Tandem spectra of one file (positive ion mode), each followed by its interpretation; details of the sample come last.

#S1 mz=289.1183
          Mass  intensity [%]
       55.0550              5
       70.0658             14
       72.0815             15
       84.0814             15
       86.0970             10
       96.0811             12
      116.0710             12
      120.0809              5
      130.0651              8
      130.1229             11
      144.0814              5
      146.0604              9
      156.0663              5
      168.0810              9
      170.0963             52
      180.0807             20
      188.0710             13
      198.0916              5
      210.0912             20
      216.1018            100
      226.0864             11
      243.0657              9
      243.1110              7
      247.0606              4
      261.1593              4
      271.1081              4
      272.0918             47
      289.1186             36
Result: Likely formula C15H16N2O4 ([M+H]+, ion C15H17N2O4+). (p = 0.88). Observed at 2.2 min.
Peaks:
- 55.0550 = C4H7+
- 70.0658 = C4H8N+
- 72.0815 = C4H10N+
- 84.0814 = C5H10N+
- 86.0970 = C5H12N+
- 96.0811 = C6H10N+ (loss of C9H7NO4)
- 116.0710 = C5H10NO2+ (loss of C10H7NO2)
- 120.0809 = C8H10N+ (loss of C7H7NO4)
- 130.0651 = C9H8N+ (loss of C6H9NO4)
- 144.0814 = C10H10N+ (loss of C5H7NO4)
- 146.0604 = C9H8NO+ (loss of C6H9NO3)
- 156.0663 = C7H10NO3+ (loss of C8H7NO)
- 168.0810 = C12H10N+ (loss of C3H7NO4)
- 170.0963 = C12H12N+ (loss of C3H5NO4)
- 180.0807 = C13H10N+ (loss of C2H7NO4)
- 188.0710 = C11H10NO2+ (loss of C4H7NO2)
- 198.0916 = C13H12NO+ (loss of C2H5NO3)
- 210.0912 = C14H12NO+ (loss of CH5NO3)
- 216.1018 = C13H14NO2+ (loss of C2H3NO2)
- 226.0864 = C14H12NO2+ (loss of CH5NO2)
- 243.0657 = C14H11O4+ (loss of CH6N2)
- 271.1081 = C15H15N2O3+ (loss of H2O)
- 272.0918 = C15H14NO4+ (loss of NH3)
- 289.1186 = C15H17N2O4+ (precursor)
Chance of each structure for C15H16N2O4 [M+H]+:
- O=C(O)CCC1NC(C(=O)O)Cc2c1[nH]c1ccccc21 (27%)
- none of these (73%)

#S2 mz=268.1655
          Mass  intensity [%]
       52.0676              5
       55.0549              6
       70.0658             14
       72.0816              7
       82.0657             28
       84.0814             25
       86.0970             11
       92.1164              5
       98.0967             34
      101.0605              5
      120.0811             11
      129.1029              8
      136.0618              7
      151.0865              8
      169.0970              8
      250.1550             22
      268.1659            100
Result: Tentative composition C13H22N3O3+. (p = 0.82). Observed at 2.1 min.
Peaks:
- 55.0549 = C4H7+
- 70.0658 = C4H8N+ (loss of C9H14N2O3)
- 72.0816 = C4H10N+ (loss of C9H12N2O3)
- 82.0657 = C5H8N+ (loss of C8H14N2O3)
- 84.0814 = C5H10N+ (loss of C8H12N2O3)
- 86.0970 = C5H12N+ (loss of C8H10N2O3)
- 98.0967 = C6H12N+ (loss of C7H10N2O3)
- 101.0605 = C5H9O2+ (loss of C8H13N3O)
- 120.0811 = C8H10N+ (loss of C5H12N2O3)
- 129.1029 = C6H13N2O+ (loss of C7H9NO2)
- 151.0865 = C8H11N2O+ (loss of C5H11NO2)
- 169.0970 = C8H13N2O2+ (loss of C5H9NO)
- 250.1550 = C13H20N3O2+ (loss of H2O)
- 268.1659 = C13H22N3O3+ (precursor)

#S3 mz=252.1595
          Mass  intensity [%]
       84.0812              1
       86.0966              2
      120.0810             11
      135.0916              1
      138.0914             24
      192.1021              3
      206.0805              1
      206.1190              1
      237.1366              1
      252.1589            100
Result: The ion is C14H22NO3+. (p = 0.96). Observed at 2.1 min.
Peaks:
- 84.0812 = C5H10N+ (loss of C9H12O3)
- 86.0966 = C5H12N+ (loss of C9H10O3)
- 120.0810 = C8H10N+ (loss of C6H12O3)
- 138.0914 = C8H12NO+ (loss of C6H10O2)
- 192.1021 = C11H14NO2+ (loss of C3H8O)
- 252.1589 = C14H22NO3+ (precursor)
Chance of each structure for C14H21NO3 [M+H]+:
- 6-hydroxy-N-[2-(4-hydroxyphenyl)ethyl]hexanamide, O=C(CCCCCO)NCCc1ccc(O)cc1 (in silico) (12%)
- 9-Hydroxyisohexenoylretronecine, CC(C)=CCC(=O)OCC1=CCN2CCC(O)C12 (7%)
- none of these (81%)

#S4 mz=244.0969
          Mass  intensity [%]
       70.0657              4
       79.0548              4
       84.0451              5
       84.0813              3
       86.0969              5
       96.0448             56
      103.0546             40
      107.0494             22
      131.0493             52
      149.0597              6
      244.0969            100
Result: The ion is C14H14NO3+. Class: Phenylpropanoic acids. (p = 0.94). Observed at 2.1 min.
Peaks:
- 70.0657 = C4H8N+ (loss of C10H6O3)
- 79.0548 = C6H7+ (loss of C8H7NO3)
- 84.0451 = C4H6NO+ (loss of C10H8O2)
- 96.0448 = C5H6NO+ (loss of C9H8O2)
- 103.0546 = C8H7+ (loss of C6H7NO3)
- 107.0494 = C7H7O+ (loss of C7H7NO2)
- 131.0493 = C9H7O+ (loss of C5H7NO2)
- 149.0597 = C9H9O2+ (loss of C5H5NO)
- 244.0969 = C14H14NO3+ (precursor)
Chance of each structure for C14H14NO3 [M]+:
- 2-(3-hydroxypyridin-1-ium-1-yl)-3-phenylpropanoate, O=C(O)C(Cc1ccccc1)[n+]1cccc(O)c1 (30%)
- none of these (70%)

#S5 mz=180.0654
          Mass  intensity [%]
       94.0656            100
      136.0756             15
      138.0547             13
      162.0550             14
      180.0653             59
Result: Level 2: 4-Acetamidobenzoic acid | C9H9NO3 | [M+H]+ | c1(C(=O)O)ccc(NC(C)=O)cc1. Belongs to Benzenoids / Benzene and substituted derivatives. Observed at 2.0 min.
Peaks:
- 94.0656 = C6H8N+ (loss of C3H2O3)
- 136.0756 = C8H10NO+ (loss of CO2)
- 138.0547 = C7H8NO2+ (loss of C2H2O)
- 162.0550 = C9H8NO2+ (loss of H2O)
- 180.0653 = C9H10NO3+ (precursor)

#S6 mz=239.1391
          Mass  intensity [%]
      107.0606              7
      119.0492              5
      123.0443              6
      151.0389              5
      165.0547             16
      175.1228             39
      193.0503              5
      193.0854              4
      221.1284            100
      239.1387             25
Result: The ion is C12H19N2O3+. (p = 0.99). Observed at 2.0 min.
Peaks:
- 107.0606 = C6H7N2+ (loss of C6H12O3)
- 119.0492 = C8H7O+ (loss of C4H12N2O2)
- 123.0443 = C7H7O2+ (loss of C5H12N2O)
- 151.0389 = C8H7O3+ (loss of C4H12N2)
- 165.0547 = C9H9O3+ (loss of C3H10N2)
- 175.1228 = C11H15N2+ (loss of CH2O2 + H2O)
- 193.0854 = C11H13O3+ (loss of CH6N2)
- 221.1284 = C12H17N2O2+ (loss of H2O)
- 239.1387 = C12H19N2O3+ (precursor)

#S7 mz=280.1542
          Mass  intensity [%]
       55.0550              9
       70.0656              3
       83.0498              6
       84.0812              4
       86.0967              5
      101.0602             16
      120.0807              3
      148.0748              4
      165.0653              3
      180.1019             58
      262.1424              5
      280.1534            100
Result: The ion is C15H22NO4+. (p = 0.99). Observed at 2.1 min.
Peaks:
- 55.0550 = C4H7+
- 70.0656 = C4H8N+
- 83.0498 = C5H7O+ (loss of C10H15NO3)
- 84.0812 = C5H10N+ (loss of C10H12O4)
- 86.0967 = C5H12N+ (loss of C10H10O4)
- 101.0602 = C5H9O2+ (loss of C10H13NO2)
- 120.0807 = C8H10N+ (loss of C7H12O4)
- 180.1019 = C10H14NO2+ (loss of C5H8O2)
- 280.1534 = C15H22NO4+ (precursor)

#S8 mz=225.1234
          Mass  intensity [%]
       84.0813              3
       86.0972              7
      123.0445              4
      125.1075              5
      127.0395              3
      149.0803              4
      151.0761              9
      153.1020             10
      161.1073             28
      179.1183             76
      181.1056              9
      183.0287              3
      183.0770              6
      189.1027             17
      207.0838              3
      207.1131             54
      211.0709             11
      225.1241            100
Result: The ion is C11H17N2O3+. (p = 0.99). Observed at 2.0 min.
Peaks:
- 84.0813 = C5H10N+ (loss of C6H7NO3)
- 86.0972 = C5H12N+ (loss of C6H5NO3)
- 123.0445 = C7H7O2+ (loss of C4H10N2O)
- 125.1075 = C7H13N2+ (loss of C4H4O3)
- 127.0395 = C6H7O3+ (loss of C5H10N2)
- 151.0761 = C9H11O2+ (loss of C2H6N2O)
- 153.1020 = C8H13N2O+ (loss of C3H4O2)
- 161.1073 = C10H13N2+ (loss of CH2O2 + H2O)
- 179.1183 = C10H15N2O+ (loss of CH2O2)
- 183.0770 = C8H11N2O3+ (loss of C3H6)
- 189.1027 = C11H13N2O+ (loss of 2 H2O)
- 207.1131 = C11H15N2O2+ (loss of H2O)
- 225.1241 = C11H17N2O3+ (precursor)

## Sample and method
Species: Homo sapiens
Mass spectrometer: Q Exactive
This injection: extract: methanol-water (1:1); method: C18 reverse phase, ESI positive, Q Exactive; time: visit T2; clinical group: rheumatoid arthritis; treatment: anti-inflammatory diet; material: feces
Project: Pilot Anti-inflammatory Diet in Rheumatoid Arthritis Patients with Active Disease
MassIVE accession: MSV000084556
